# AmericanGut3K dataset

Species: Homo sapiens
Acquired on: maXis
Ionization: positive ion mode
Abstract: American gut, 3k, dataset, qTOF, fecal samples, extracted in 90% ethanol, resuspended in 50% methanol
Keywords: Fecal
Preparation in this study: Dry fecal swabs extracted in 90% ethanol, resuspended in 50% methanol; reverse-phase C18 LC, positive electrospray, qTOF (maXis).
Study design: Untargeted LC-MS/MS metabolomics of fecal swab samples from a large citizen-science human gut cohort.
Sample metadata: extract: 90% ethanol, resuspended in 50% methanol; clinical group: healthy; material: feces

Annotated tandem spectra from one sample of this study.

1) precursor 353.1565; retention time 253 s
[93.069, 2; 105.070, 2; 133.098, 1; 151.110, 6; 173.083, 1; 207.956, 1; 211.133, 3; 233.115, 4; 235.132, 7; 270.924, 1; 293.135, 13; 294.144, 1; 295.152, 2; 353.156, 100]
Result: Likely formula C16H26O7 ([M+Na]+, ion C16H26NaO7+). Estimated probability 0.98.
Peak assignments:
  353.156 = C16H26NaO7+ (precursor)
  293.135 = C14H22NaO5+
  235.132 = C14H19O3+
  233.115 = C12H18NaO3+
  211.133 = C12H19O3+
  105.070 = C8H9+
  93.069 = C7H9+

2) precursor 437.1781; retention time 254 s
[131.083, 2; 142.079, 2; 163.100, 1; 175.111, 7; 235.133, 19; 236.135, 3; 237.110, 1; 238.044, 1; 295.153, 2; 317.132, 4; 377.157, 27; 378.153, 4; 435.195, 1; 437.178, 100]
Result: Likely formula C20H30O9 ([M+Na]+, ion C20H30NaO9+). Likely class: Carboxylic acids and derivatives. Estimated probability 0.95.
Candidates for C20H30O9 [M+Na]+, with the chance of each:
  C=C(CCOC(C)=O)CC1CC(OC(C)=O)C(OC(C)=O)C(CCOC(C)=O)O1, p=0.11
  CC(=O)OC(C)CC(CC(CC1CC2CC(CC(=O)O2)O1)OC(C)=O)OC(C)=O (in silico), p=0.09
  CC(=O)OC(C)CC(CC(CC1CC(OC(C)=O)C=CO1)OC(C)=O)OC(C)=O (in silico), p=0.05
  C=CC(CC(COC(C)=O)OC(C)=O)OC(C=C)CC(COC(C)=O)OC(C)=O, p=0.04
  something else, p=0.71
Peak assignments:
  437.178 = C20H30NaO9+ (precursor)
  377.157 = C18H26NaO7+
  295.153 = C16H23O5+
  237.110 = C11H18NaO4+
  235.133 = C14H19O3+
  175.111 = C12H15O+

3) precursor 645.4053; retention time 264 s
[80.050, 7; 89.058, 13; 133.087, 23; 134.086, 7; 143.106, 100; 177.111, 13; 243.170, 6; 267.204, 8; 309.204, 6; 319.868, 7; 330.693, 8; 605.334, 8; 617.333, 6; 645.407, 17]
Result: Composition C30H61O14+; not identified further. Estimated probability 0.92.
Peak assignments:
  645.407 = C30H61O14+ (precursor)
  309.204 = C18H29O4+
  143.106 = C8H15O2+

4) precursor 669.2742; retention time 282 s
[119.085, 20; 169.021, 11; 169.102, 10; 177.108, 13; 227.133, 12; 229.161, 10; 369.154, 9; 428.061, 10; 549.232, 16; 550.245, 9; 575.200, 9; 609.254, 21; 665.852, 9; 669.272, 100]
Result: Formula only (level 4): C36H39F3N2O7, [M+H]+.
Peak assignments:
  669.272 = C36H40F3N2O7+ (precursor)
  609.254 = C34H36F3N2O5+
  428.061 = C21H11F3N2O5+•
  229.161 = C13H22FO2+
  119.085 = C9H11+

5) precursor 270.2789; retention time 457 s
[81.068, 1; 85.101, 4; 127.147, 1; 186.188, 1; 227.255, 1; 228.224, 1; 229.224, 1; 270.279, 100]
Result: Composition C17H36NO+; not identified further. Estimated probability 0.96.
Peak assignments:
  270.279 = C17H36NO+ (precursor)
  127.147 = C9H19+
  85.101 = C6H13+

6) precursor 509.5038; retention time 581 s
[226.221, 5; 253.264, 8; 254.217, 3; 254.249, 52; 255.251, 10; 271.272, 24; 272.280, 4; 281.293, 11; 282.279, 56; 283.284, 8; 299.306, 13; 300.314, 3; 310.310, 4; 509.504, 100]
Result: Likely formula C32H64N2O2 ([M+H]+, ion C32H65N2O2+). Likely class: Fatty Acyls. Estimated probability 0.93.
Candidates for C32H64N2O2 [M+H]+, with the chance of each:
  N-[2-(tetradecanoylamino)ethyl]hexadecanamide, CCCCCCCCCCCCCCCC(=O)NCCNC(=O)CCCCCCCCCCCCC, p=0.50
  something else, p=0.50
Peak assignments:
  509.504 = C32H65N2O2+ (precursor)
  310.310 = C20H40NO+
  299.306 = C18H39N2O+
  282.279 = C18H36NO+
  281.293 = C18H37N2+
  271.272 = C16H35N2O+
  254.249 = C16H32NO+
  253.264 = C16H33N2+
